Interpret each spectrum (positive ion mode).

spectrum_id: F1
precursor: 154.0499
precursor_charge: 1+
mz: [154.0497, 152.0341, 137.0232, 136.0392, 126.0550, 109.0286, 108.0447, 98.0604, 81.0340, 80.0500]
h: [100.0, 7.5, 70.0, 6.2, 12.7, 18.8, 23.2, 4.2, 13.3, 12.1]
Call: Composition C7H8NO3+; not identified further. Confidence 1.00. Retention time: 604 s.
Annotated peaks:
154.0497 C7H8NO3+ precursor
137.0232 C7H5O3+ (NH3 lost)
136.0392 C7H6NO2+ (H2O lost)
126.0550 C6H8NO2+ (CO lost)
109.0286 C6H5O2+ (CH3NO lost)
108.0447 C6H6NO+ (CH2O2 lost)
98.0604 C5H8NO+ (C2O2 lost)
81.0340 C5H5O+ (C2H3NO2 lost)
80.0500 C5H6N+ (C2H2O3 lost)

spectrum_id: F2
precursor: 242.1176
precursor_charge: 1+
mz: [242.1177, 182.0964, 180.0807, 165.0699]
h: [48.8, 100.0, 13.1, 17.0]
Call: Likely formula C15H15NO2 ([M+H]+, ion C15H16NO2+). Confidence 0.97. Retention time: 597 s.
Annotated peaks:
242.1177 C15H16NO2+ precursor
182.0964 C13H12N+ (C2H4O2 lost)
180.0807 C13H10N+ (C2H6O2 lost)
165.0699 C13H9+ (C2H7NO2 lost)

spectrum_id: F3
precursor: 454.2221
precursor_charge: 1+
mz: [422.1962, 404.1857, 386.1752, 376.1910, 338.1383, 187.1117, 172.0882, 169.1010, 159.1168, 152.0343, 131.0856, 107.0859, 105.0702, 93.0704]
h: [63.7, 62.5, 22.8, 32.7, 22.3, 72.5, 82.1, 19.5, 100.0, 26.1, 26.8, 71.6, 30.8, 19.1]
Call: Composition C26H32NO6+; not identified further. Confidence 0.94. Retention time: 652 s.
Annotated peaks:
422.1962 C25H28NO5+ (CH4O lost)
404.1857 C25H26NO4+ (CH6O2 lost)
386.1752 C25H24NO3+ (CH8O3 lost)
376.1910 C24H26NO3+ (C2H6O3 lost)
338.1383 C20H20NO4+ (C6H12O2 lost)
187.1117 C13H15O+
172.0882 C12H12O+•
169.1010 C13H13+
159.1168 C12H15+
152.0343 C7H6NO3+
131.0856 C10H11+
107.0859 C8H11+
105.0702 C8H9+
93.0704 C7H9+

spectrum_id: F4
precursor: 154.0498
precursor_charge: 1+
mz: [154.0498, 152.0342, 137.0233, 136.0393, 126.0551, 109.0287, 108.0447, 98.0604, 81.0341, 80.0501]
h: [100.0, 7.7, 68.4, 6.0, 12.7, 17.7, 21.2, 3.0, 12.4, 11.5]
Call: Composition C7H8NO3+; not identified further. Confidence 1.00. Retention time: 628 s.
Annotated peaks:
154.0498 C7H8NO3+ precursor
137.0233 C7H5O3+ (NH3 lost)
136.0393 C7H6NO2+ (H2O lost)
126.0551 C6H8NO2+ (CO lost)
109.0287 C6H5O2+ (CH3NO lost)
108.0447 C6H6NO+ (CH2O2 lost)
98.0604 C5H8NO+ (C2O2 lost)
81.0341 C5H5O+ (C2H3NO2 lost)
80.0501 C5H6N+ (C2H2O3 lost)

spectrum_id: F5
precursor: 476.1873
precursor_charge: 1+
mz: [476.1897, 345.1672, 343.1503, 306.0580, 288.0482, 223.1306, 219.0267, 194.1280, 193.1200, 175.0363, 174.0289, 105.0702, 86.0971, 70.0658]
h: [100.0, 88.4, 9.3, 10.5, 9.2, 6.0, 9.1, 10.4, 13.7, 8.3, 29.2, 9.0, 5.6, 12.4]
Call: Likely formula C22H31NO9 ([M+Na]+, ion C22H31NNaO9+). Confidence 0.93. Retention time: 622 s.
Annotated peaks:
476.1897 C22H31NNaO9+ precursor
345.1672 C18H26NaO5+ (C4H5NO4 lost)
288.0482 C12H11NNaO6+ (C10H20O3 lost)
223.1306 C11H20NaO3+
219.0267 C9H8NaO5+
193.1200 C10H18NaO2+
175.0363 C8H8NaO3+
174.0289 C8H7NaO3+•
105.0702 C8H9+
86.0971 C5H12N+
70.0658 C4H8N+

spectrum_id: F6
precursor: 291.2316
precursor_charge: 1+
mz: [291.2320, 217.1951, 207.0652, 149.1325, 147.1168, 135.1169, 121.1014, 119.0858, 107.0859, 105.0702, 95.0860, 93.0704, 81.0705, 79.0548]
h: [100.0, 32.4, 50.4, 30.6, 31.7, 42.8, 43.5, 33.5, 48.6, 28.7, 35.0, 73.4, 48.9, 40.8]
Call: Composition C19H31O2+; not identified further. Class: Fatty Acyls. Confidence 1.00. Retention time: 646 s.
Annotated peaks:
291.2320 C19H31O2+ precursor
217.1951 C16H25+ (C3H6O2 lost)
149.1325 C11H17+ (C8H14O2 lost)
147.1168 C11H15+ (C8H16O2 lost)
135.1169 C10H15+ (C9H16O2 lost)
121.1014 C9H13+ (C10H18O2 lost)
119.0858 C9H11+ (C10H20O2 lost)
107.0859 C8H11+ (C11H20O2 lost)
105.0702 C8H9+ (C11H22O2 lost)
95.0860 C7H11+ (C12H20O2 lost)
93.0704 C7H9+ (C12H22O2 lost)
81.0705 C6H9+
79.0548 C6H7+

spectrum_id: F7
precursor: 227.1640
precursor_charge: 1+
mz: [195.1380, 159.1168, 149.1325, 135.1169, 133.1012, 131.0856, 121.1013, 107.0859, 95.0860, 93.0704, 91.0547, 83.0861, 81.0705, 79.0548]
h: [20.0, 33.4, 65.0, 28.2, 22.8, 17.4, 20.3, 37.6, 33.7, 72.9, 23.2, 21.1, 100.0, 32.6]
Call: Composition C13H23O3+; not identified further. Confidence 1.00. Retention time: 644 s.
Annotated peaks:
195.1380 C12H19O2+ (CH4O lost)
159.1168 C12H15+ (CH8O3 lost)
149.1325 C11H17+ (C2H6O3 lost)
135.1169 C10H15+ (C3H8O3 lost)
133.1012 C10H13+ (C3H10O3 lost)
131.0856 C10H11+ (C3H12O3 lost)
121.1013 C9H13+ (C4H10O3 lost)
107.0859 C8H11+ (C5H12O3 lost)
95.0860 C7H11+ (C6H12O3 lost)
93.0704 C7H9+ (C6H14O3 lost)
91.0547 C7H7+ (C6H16O3 lost)
83.0861 C6H11+ (C7H12O3 lost)
81.0705 C6H9+ (C7H14O3 lost)
79.0548 C6H7+ (C7H16O3 lost)

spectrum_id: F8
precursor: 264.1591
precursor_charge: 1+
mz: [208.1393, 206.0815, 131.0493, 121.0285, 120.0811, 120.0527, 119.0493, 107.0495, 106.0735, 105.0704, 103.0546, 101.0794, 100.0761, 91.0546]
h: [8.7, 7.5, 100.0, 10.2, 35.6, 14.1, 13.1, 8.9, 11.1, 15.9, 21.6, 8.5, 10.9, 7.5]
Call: Likely formula C15H21NO3 ([M+H]+, ion C15H22NO3+). Confidence 0.94. Retention time: 603 s.
Annotated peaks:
206.0815 C11H12NO3+ (C4H10 lost)
131.0493 C9H7O+ (C6H15NO2 lost)
121.0285 C7H5O2+ (C8H17NO lost)
120.0811 C8H10N+ (C7H12O3 lost)
119.0493 C8H7O+ (C7H15NO2 lost)
107.0495 C7H7O+ (C8H15NO2 lost)
105.0704 C8H9+ (C7H13NO3 lost)
103.0546 C8H7+ (C7H15NO3 lost)
100.0761 C5H10NO+ (C10H12O2 lost)
91.0546 C7H7+ (C8H15NO3 lost)

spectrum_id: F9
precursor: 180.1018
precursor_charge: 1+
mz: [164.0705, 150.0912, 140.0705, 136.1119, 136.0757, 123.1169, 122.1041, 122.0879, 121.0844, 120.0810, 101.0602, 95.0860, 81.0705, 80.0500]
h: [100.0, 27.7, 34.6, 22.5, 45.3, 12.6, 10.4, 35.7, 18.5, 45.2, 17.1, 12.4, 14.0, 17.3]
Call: Composition C10H14NO2+; not identified further. Confidence 0.99. Retention time: 607 s.
Annotated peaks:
164.0705 C9H10NO2+ (CH4 lost)
150.0912 C9H12NO+ (CH2O lost)
140.0705 C7H10NO2+ (C3H4 lost)
136.1119 C9H14N+ (CO2 lost)
136.0757 C8H10NO+ (C2H4O lost)
120.0810 C8H10N+ (C2H4O2 lost)
101.0602 C5H9O2+ (C5H5N lost)
95.0860 C7H11+ (C3H3NO2 lost)
81.0705 C6H9+ (C4H5NO2 lost)
80.0500 C5H6N+ (C5H8O2 lost)

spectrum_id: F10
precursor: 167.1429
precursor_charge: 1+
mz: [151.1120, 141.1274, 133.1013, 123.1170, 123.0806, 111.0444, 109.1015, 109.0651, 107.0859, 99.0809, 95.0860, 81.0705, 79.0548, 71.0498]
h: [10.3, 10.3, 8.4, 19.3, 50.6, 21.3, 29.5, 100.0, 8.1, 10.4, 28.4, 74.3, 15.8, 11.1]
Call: Composition C11H19O+; not identified further. Confidence 1.00. Retention time: 598 s.
Annotated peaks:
151.1120 C10H15O+ (CH4 lost)
141.1274 C9H17O+ (C2H2 lost)
133.1013 C10H13+ (CH6O lost)
123.1170 C9H15+ (C2H4O lost)
123.0806 C8H11O+ (C3H8 lost)
109.1015 C8H13+ (C3H6O lost)
109.0651 C7H9O+ (C4H10 lost)
107.0859 C8H11+ (C3H8O lost)
99.0809 C6H11O+ (C5H8 lost)
95.0860 C7H11+ (C4H8O lost)
81.0705 C6H9+ (C5H10O lost)
79.0548 C6H7+ (C5H12O lost)
71.0498 C4H7O+ (C7H12 lost)

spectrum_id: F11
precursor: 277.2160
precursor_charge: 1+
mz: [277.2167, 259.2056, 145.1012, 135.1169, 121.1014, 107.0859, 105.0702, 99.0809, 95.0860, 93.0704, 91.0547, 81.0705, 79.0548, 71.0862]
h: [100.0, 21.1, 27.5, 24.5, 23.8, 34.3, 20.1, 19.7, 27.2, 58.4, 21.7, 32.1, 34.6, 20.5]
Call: Composition C18H29O2+; not identified further. Confidence 1.00. Retention time: 644 s.
Annotated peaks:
277.2167 C18H29O2+ precursor
259.2056 C18H27O+ (H2O lost)
145.1012 C11H13+ (C7H16O2 lost)
135.1169 C10H15+ (C8H14O2 lost)
121.1014 C9H13+ (C9H16O2 lost)
107.0859 C8H11+ (C10H18O2 lost)
105.0702 C8H9+ (C10H20O2 lost)
99.0809 C6H11O+ (C12H18O lost)
95.0860 C7H11+ (C11H18O2 lost)
93.0704 C7H9+ (C11H20O2 lost)
91.0547 C7H7+ (C11H22O2 lost)
81.0705 C6H9+ (C12H20O2 lost)
79.0548 C6H7+ (C12H22O2 lost)
71.0862 C5H11+

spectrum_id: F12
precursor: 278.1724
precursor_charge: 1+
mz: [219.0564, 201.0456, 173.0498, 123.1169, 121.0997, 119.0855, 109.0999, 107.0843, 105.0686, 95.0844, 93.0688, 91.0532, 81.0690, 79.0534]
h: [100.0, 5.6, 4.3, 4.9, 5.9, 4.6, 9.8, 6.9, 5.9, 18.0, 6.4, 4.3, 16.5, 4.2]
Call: Unassigned. Retention time: 634 s.

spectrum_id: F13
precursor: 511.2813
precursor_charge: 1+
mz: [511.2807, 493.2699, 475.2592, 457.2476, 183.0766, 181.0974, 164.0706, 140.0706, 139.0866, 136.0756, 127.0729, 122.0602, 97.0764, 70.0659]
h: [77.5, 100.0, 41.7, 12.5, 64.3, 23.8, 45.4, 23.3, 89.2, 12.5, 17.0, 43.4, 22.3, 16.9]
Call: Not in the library, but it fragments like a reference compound (CC(=O)C1C(C)CC2C1C=CC1C3CC=CC(=O)NCCCc4[nH]c(O)c(c4O)C(=O)C=CC3CC12) offset by +18.0106 = +H2O. Ion formula C29H39N2O6+. Most simply water added: a hydrated form, or a less dehydrated ion of the same compound, position undetermined. The scaffold is a hypothesis. Retention time: 608 s.
Annotated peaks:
511.2807 C29H39N2O6+ precursor
493.2699 C29H37N2O5+ (H2O lost)
475.2592 C29H35N2O4+ (2 H2O lost)
457.2476 C26H35NO6+•
183.0766 C8H11N2O3+
181.0974 C9H13N2O2+
164.0706 C9H10NO2+
140.0706 C7H10NO2+
139.0866 C7H11N2O+
122.0602 C7H8NO+
97.0764 C5H9N2+
70.0659 C4H8N+

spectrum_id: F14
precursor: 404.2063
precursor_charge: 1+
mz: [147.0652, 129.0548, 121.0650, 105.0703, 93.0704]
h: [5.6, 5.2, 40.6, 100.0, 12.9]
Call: Likely formula C22H26O6 ([M+NH4]+, ion C22H30NO6+). Confidence 0.97. Retention time: 641 s.
Chance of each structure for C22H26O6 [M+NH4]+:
Cc1ccc(C2OC3COC(c4ccc(C)cc4)OC3C(C(O)CO)O2)cc1, p=0.47
Cc1ccc(C2OCC(C(O)C(O)C3COC(c4ccc(C)cc4)O3)O2)cc1, p=0.09
Cc1ccccc1C1OC2COC(c3ccccc3C)OC2C(C(O)CO)O1, p=0.04
Cc1ccc(C2OCC(C3OC(c4ccc(C)cc4)OC3C(O)CO)O2)cc1, p=0.03
something else, p=0.37
Annotated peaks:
147.0652 C6H11O4+
129.0548 C6H9O3+
121.0650 C8H9O+
105.0703 C8H9+
93.0704 C7H9+

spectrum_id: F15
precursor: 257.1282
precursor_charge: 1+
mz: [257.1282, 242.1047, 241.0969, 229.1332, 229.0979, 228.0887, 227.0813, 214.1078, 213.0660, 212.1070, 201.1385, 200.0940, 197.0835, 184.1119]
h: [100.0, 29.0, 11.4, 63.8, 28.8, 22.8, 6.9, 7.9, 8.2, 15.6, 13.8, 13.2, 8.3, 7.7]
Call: Composition C15H17N2O2+; not identified further. Confidence 0.93. Retention time: 606 s.
Annotated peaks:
257.1282 C15H17N2O2+ precursor
242.1047 C14H14N2O2+•
241.0969 C14H13N2O2+ (CH4 lost)
229.1332 C14H17N2O+ (CO lost)
229.0979 C13H13N2O2+ (C2H4 lost)
227.0813 C13H11N2O2+ (C2H6 lost)
213.0660 C12H9N2O2+ (C3H8 lost)
212.1070 C14H14NO+ (CH3NO lost)
201.1385 C13H17N2+ (C2O2 lost)
200.0940 C12H12N2O+•
197.0835 C13H11NO+•
184.1119 C13H14N+ (C2H3NO2 lost)

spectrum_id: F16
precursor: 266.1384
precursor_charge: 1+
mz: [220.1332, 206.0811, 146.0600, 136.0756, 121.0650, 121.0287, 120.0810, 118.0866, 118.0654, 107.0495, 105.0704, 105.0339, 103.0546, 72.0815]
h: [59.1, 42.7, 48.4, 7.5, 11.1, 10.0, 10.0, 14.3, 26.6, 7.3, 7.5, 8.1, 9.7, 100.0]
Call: Composition C14H20NO4+; not identified further. Class: Carboxylic acids and derivatives. Confidence 1.00. Retention time: 593 s.
Annotated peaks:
220.1332 C13H18NO2+ (CH2O2 lost)
206.0811 C11H12NO3+ (C3H8O lost)
146.0600 C9H8NO+ (C5H12O3 lost)
136.0756 C8H10NO+ (C6H10O3 lost)
121.0650 C8H9O+ (C6H11NO3 lost)
121.0287 C7H5O2+ (C7H15NO2 lost)
120.0810 C8H10N+ (C6H10O4 lost)
118.0866 C5H12NO2+ (C9H8O2 lost)
118.0654 C8H8N+ (C6H12O4 lost)
107.0495 C7H7O+ (C7H13NO3 lost)
105.0704 C8H9+ (C6H11NO4 lost)
105.0339 C7H5O+ (C7H15NO3 lost)
103.0546 C8H7+ (C6H13NO4 lost)
72.0815 C4H10N+ (C10H10O4 lost)

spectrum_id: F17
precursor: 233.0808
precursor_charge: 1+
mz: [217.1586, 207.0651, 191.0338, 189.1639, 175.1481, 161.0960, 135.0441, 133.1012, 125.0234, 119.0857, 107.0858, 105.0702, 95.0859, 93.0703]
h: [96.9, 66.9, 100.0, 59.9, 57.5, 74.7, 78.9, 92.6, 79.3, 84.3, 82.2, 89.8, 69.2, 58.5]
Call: Composition C13H13O4+; not identified further. Confidence 1.00. Retention time: 595 s.
Chance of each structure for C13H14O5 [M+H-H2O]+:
Citrinin, CC1=C2C(=COC(C)C2C)C(=O)C(C(=O)O)=C1O, p=0.28
something else, p=0.72
Annotated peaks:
207.0651 C11H11O4+ (C2H2 lost)
191.0338 C10H7O4+ (C3H6 lost)
161.0960 C11H13O+ (C2O3 lost)
135.0441 C8H7O2+ (C5H6O2 lost)
133.1012 C10H13+ (C3O4 lost)
125.0234 C6H5O3+ (C7H8O lost)
119.0857 C9H11+ (C4H2O4 lost)
105.0702 C8H9+ (C5H4O4 lost)
93.0703 C7H9+ (C6H4O4 lost)

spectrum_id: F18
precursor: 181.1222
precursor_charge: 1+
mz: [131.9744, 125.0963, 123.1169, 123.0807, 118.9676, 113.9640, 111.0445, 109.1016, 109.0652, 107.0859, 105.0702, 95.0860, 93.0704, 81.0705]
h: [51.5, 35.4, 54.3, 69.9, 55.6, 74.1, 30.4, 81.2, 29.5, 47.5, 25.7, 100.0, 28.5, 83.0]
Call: Composition C11H17O2+; not identified further. Confidence 0.92. Retention time: 626 s.
Annotated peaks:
125.0963 C8H13O+ (C3H4O lost)
123.1169 C9H15+ (C2H2O2 lost)
123.0807 C8H11O+ (C3H6O lost)
111.0445 C6H7O2+ (C5H10 lost)
109.1016 C8H13+ (C3H4O2 lost)
109.0652 C7H9O+ (C4H8O lost)
107.0859 C8H11+ (C3H6O2 lost)
105.0702 C8H9+ (C3H8O2 lost)
95.0860 C7H11+ (C4H6O2 lost)
93.0704 C7H9+ (C4H8O2 lost)
81.0705 C6H9+ (C5H8O2 lost)

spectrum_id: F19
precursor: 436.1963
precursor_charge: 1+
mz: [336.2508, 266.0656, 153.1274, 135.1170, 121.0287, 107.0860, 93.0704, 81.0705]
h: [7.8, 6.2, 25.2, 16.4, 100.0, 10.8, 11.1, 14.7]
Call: Composition C22H30NO8+; not identified further. Class: Carboxylic acids and derivatives. Confidence 0.95. Retention time: 618 s.
Annotated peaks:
266.0656 C12H12NO6+ (C10H18O2 lost)
153.1274 C10H17O+
135.1170 C10H15+
121.0287 C7H5O2+
107.0860 C8H11+
93.0704 C7H9+
81.0705 C6H9+

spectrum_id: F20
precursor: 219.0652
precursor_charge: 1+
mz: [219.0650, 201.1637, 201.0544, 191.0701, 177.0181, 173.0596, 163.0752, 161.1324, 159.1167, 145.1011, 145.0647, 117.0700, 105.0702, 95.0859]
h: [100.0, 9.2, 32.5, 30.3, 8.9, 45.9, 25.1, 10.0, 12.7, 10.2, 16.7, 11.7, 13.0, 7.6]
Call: Likely formula C12H10O4 ([M+H]+, ion C12H11O4+). Confidence 0.84. Retention time: 610 s.
Chance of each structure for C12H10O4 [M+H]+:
Orthosporinin, CC=Cc1cc2cc(O)cc(O)c2c(=O)o1, p=0.11
something else, p=0.89
Annotated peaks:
219.0650 C12H11O4+ precursor
201.0544 C12H9O3+ (H2O lost)
191.0701 C11H11O3+ (CO lost)
177.0181 C9H5O4+ (C3H6 lost)
173.0596 C11H9O2+ (CH2O2 lost)
163.0752 C10H11O2+ (C2O2 lost)
145.0647 C10H9O+ (C2H2O3 lost)
117.0700 C9H9+ (C3H2O4 lost)
105.0702 C8H9+ (C4H2O4 lost)

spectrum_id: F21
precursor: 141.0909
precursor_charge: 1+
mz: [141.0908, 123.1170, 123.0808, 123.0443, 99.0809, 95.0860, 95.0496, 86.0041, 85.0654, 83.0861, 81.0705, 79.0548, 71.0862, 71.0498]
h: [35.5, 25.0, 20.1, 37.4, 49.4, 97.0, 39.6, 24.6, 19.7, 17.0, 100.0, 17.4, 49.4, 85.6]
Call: Composition C8H13O2+; not identified further. Confidence 1.00. Retention time: 596 s.
Annotated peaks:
141.0908 C8H13O2+ precursor
123.0808 C8H11O+ (H2O lost)
99.0809 C6H11O+ (C2H2O lost)
95.0860 C7H11+ (CH2O2 lost)
95.0496 C6H7O+ (C2H6O lost)
85.0654 C5H9O+ (C3H4O lost)
83.0861 C6H11+ (C2H2O2 lost)
81.0705 C6H9+ (C2H4O2 lost)
79.0548 C6H7+ (C2H6O2 lost)
71.0862 C5H11+ (C3H2O2 lost)
71.0498 C4H7O+ (C4H6O lost)

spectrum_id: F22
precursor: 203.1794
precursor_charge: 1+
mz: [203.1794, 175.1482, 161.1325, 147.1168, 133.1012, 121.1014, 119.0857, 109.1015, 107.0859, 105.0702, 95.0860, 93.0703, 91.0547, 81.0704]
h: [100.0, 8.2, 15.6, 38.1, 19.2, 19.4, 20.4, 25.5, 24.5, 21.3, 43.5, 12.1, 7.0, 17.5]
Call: Composition C15H23+; not identified further. Confidence 1.00. Retention time: 644 s.
Annotated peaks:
203.1794 C15H23+ precursor
175.1482 C13H19+ (C2H4 lost)
161.1325 C12H17+ (C3H6 lost)
147.1168 C11H15+ (C4H8 lost)
133.1012 C10H13+ (C5H10 lost)
121.1014 C9H13+ (C6H10 lost)
119.0857 C9H11+ (C6H12 lost)
109.1015 C8H13+ (C7H10 lost)
107.0859 C8H11+ (C7H12 lost)
105.0702 C8H9+ (C7H14 lost)
95.0860 C7H11+ (C8H12 lost)
93.0703 C7H9+ (C8H14 lost)
91.0547 C7H7+ (C8H16 lost)
81.0704 C6H9+ (C9H14 lost)

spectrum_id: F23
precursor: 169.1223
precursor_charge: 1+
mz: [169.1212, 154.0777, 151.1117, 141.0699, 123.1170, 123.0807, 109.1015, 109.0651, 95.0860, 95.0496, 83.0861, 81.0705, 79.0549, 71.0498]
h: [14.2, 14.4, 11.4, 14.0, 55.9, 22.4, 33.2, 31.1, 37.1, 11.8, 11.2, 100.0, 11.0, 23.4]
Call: Composition C10H17O2+; not identified further. Confidence 1.00. Retention time: 653 s.
Annotated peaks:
169.1212 C10H17O2+ precursor
151.1117 C10H15O+ (H2O lost)
123.1170 C9H15+ (CH2O2 lost)
123.0807 C8H11O+ (C2H6O lost)
109.1015 C8H13+ (C2H4O2 lost)
109.0651 C7H9O+ (C3H8O lost)
95.0860 C7H11+ (C3H6O2 lost)
95.0496 C6H7O+ (C4H10O lost)
83.0861 C6H11+ (C4H6O2 lost)
81.0705 C6H9+ (C4H8O2 lost)
79.0549 C6H7+ (C4H10O2 lost)
71.0498 C4H7O+ (C6H10O lost)

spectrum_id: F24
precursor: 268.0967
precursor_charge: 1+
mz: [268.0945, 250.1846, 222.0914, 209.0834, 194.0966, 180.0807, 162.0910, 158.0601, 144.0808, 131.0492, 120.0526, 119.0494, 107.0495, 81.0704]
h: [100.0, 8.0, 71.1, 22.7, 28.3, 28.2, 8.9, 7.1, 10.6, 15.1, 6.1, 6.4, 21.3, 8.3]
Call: Not annotated. Retention time: 608 s.

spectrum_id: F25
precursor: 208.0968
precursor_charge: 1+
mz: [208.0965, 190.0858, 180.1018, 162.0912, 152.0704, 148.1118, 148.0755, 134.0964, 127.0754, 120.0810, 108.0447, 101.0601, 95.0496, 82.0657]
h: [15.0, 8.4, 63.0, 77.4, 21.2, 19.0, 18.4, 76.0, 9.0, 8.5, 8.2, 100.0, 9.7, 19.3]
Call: Composition C11H14NO3+; not identified further. Confidence 0.99. Retention time: 595 s.
Annotated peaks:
208.0965 C11H14NO3+ precursor
190.0858 C11H12NO2+ (H2O lost)
180.1018 C10H14NO2+ (CO lost)
162.0912 C10H12NO+ (CH2O2 lost)
152.0704 C8H10NO2+ (C3H4O lost)
148.0755 C9H10NO+ (C2H4O2 lost)
134.0964 C9H12N+ (C2H2O3 lost)
127.0754 C7H11O2+ (C4H3NO lost)
120.0810 C8H10N+ (C3H4O3 lost)
108.0447 C6H6NO+ (C5H8O2 lost)
101.0601 C5H9O2+ (C6H5NO lost)
95.0496 C6H7O+ (C5H7NO2 lost)
82.0657 C5H8N+ (C6H6O3 lost)

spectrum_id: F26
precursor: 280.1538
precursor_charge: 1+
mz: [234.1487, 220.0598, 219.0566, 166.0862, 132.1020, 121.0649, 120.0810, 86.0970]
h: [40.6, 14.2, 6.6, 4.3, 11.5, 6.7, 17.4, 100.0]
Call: Composition C15H22NO4+; not identified further. Confidence 1.00. Retention time: 638 s.
Annotated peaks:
234.1487 C14H20NO2+ (CH2O2 lost)
166.0862 C9H12NO2+ (C6H10O2 lost)
132.1020 C6H14NO2+ (C9H8O2 lost)
121.0649 C8H9O+ (C7H13NO3 lost)
120.0810 C8H10N+ (C7H12O4 lost)
86.0970 C5H12N+ (C10H10O4 lost)

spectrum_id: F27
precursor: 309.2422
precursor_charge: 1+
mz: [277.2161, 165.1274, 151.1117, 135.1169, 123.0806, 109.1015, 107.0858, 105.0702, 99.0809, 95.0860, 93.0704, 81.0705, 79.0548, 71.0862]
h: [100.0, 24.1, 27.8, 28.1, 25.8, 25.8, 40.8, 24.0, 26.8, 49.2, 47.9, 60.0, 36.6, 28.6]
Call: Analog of FA 18:3;O; mass difference +14.0157, +CH2. Ion C19H33O3+, neutral C19H32O3. Most simply one more CH2 (methylated form or homolog), position undetermined. The formula is firmer than the structure. Retention time: 642 s.
Annotated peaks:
277.2161 C18H29O2+ (CH4O lost)
165.1274 C11H17O+ (C8H16O2 lost)
151.1117 C10H15O+ (C9H18O2 lost)
135.1169 C10H15+ (C9H18O3 lost)
123.0806 C8H11O+ (C11H22O2 lost)
109.1015 C8H13+
107.0858 C8H11+
105.0702 C8H9+
99.0809 C6H11O+
95.0860 C7H11+
93.0704 C7H9+
81.0705 C6H9+
79.0548 C6H7+
71.0862 C5H11+

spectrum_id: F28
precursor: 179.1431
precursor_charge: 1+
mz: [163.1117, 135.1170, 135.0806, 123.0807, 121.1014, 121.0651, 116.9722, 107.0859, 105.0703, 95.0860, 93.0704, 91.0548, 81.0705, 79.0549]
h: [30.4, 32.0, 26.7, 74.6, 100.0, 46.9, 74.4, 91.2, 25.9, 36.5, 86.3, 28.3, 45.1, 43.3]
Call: Composition C12H19O+; not identified further. Confidence 1.00. Retention time: 613 s.
Annotated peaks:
163.1117 C11H15O+ (CH4 lost)
135.1170 C10H15+ (C2H4O lost)
135.0806 C9H11O+ (C3H8 lost)
123.0807 C8H11O+ (C4H8 lost)
121.1014 C9H13+ (C3H6O lost)
121.0651 C8H9O+ (C4H10 lost)
107.0859 C8H11+ (C4H8O lost)
105.0703 C8H9+ (C4H10O lost)
95.0860 C7H11+ (C5H8O lost)
93.0704 C7H9+ (C5H10O lost)
91.0548 C7H7+ (C5H12O lost)
81.0705 C6H9+ (C6H10O lost)
79.0549 C6H7+ (C6H12O lost)

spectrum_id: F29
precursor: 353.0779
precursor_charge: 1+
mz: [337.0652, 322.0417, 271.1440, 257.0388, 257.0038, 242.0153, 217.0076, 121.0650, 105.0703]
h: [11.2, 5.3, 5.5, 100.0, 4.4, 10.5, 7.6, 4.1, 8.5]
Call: Unknown. Retention time: 640 s.

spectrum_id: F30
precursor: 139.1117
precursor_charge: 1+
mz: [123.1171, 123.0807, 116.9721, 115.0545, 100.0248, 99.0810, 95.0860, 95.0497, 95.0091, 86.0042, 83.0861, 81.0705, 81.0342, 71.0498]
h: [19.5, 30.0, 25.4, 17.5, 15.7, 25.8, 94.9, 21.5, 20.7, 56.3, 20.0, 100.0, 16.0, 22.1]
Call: Composition C9H15O+; not identified further. Confidence 0.99. Retention time: 648 s.
Annotated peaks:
123.0807 C8H11O+ (CH4 lost)
99.0810 C6H11O+ (C3H4 lost)
95.0860 C7H11+ (C2H4O lost)
95.0497 C6H7O+ (C3H8 lost)
83.0861 C6H11+ (C3H4O lost)
81.0705 C6H9+ (C3H6O lost)
81.0342 C5H5O+ (C4H10 lost)
71.0498 C4H7O+ (C5H8 lost)

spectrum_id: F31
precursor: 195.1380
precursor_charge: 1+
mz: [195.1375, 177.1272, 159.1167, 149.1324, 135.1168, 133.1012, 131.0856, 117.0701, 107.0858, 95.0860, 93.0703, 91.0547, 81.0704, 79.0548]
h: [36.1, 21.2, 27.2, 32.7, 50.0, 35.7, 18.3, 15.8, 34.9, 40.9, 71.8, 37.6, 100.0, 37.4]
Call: Composition C12H19O2+; not identified further. Confidence 1.00. Retention time: 644 s.
Annotated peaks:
195.1375 C12H19O2+ precursor
177.1272 C12H17O+ (H2O lost)
159.1167 C12H15+ (2 H2O lost)
149.1324 C11H17+ (CH2O2 lost)
135.1168 C10H15+ (C2H4O2 lost)
133.1012 C10H13+ (C2H6O2 lost)
131.0856 C10H11+ (C2H8O2 lost)
117.0701 C9H9+ (C3H10O2 lost)
107.0858 C8H11+ (C4H8O2 lost)
95.0860 C7H11+ (C5H8O2 lost)
93.0703 C7H9+ (C5H10O2 lost)
91.0547 C7H7+ (C5H12O2 lost)
81.0704 C6H9+ (C6H10O2 lost)
79.0548 C6H7+ (C6H12O2 lost)

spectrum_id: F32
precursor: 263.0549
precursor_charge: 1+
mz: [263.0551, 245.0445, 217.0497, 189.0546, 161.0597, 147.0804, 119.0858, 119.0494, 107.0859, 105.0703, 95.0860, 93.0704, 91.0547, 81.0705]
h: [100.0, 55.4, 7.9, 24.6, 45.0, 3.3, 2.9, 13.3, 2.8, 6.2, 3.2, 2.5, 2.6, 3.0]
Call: Likely formula C13H10O6 ([M+H]+, ion C13H11O6+). Confidence 0.92. Retention time: 645 s.
Annotated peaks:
263.0551 C13H11O6+ precursor
245.0445 C13H9O5+ (H2O lost)
217.0497 C12H9O4+ (CH2O2 lost)
189.0546 C11H9O3+ (C2H2O3 lost)
161.0597 C10H9O2+ (C3H2O4 lost)
147.0804 C10H11O+ (C3O5 lost)
119.0494 C8H7O+ (C5H4O5 lost)
91.0547 C7H7+ (C6H4O6 lost)

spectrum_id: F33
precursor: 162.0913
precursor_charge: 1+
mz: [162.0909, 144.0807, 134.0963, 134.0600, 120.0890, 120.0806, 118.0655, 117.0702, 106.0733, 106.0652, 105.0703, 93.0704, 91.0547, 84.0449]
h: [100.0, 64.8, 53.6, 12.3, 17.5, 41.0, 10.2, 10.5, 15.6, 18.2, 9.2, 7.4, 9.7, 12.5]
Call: Composition C10H12NO+; not identified further. Confidence 1.00. Retention time: 594 s.
Annotated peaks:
162.0909 C10H12NO+ precursor
144.0807 C10H10N+ (H2O lost)
134.0963 C9H12N+ (CO lost)
134.0600 C8H8NO+ (C2H4 lost)
120.0806 C8H10N+ (C2H2O lost)
118.0655 C8H8N+ (C2H4O lost)
117.0702 C9H9+ (CH3NO lost)
106.0652 C7H8N+ (C3H4O lost)
105.0703 C8H9+ (C2H3NO lost)
93.0704 C7H9+ (C3H3NO lost)
91.0547 C7H7+ (C3H5NO lost)
84.0449 C4H6NO+ (C6H6 lost)

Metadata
Organisms in the study include: Fungi, Bacteria, Eukaryota
Preparation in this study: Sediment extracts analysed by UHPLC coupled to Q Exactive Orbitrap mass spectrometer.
This injection: method: UHPLC Q Exactive Orbitrap; material: ocean sediment
Title: Ocean Sediments
